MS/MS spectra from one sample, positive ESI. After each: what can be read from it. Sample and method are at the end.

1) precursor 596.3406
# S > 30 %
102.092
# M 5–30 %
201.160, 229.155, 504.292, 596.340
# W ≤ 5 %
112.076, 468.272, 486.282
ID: Not annotated. Retention time: 4.5 min.

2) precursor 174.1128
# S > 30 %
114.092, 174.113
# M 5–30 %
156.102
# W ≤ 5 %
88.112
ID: Composition C8H16NO3+; not identified further. Estimated probability 1.00. Retention time: 4.5 min.
Peak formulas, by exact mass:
- 114.092 C6H12NO+ (C2H4O2 lost)
- 156.102 C8H14NO2+ (H2O lost)
- 174.113 C8H16NO3+ precursor

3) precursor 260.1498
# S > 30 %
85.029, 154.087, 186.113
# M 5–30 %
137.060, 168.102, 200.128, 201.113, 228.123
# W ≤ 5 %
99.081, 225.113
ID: acylcarnitine; CAR 5:1;O; C12H21NO5; [M+H]+. Retention time: 4.6 min.
Peak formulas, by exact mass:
- 85.029 C4H5O2+
- 137.060 C8H9O2+
- 154.087 C8H12NO2+
- 168.102 C9H14NO2+ (C3H8O3 lost)
- 186.113 C9H16NO3+ (C3H6O2 lost)
- 200.128 C10H18NO3+ (C2H4O2 lost)
- 201.113 C10H17O4+ (C2H5NO lost)
- 228.123 C11H18NO4+ (CH4O lost)

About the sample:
Source given for the study: environmental samples
Instrument: Q Exactive
Extract: solid-phase extraction (PPL)
Material: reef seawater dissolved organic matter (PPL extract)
Setting: coral reef, Moorea
Data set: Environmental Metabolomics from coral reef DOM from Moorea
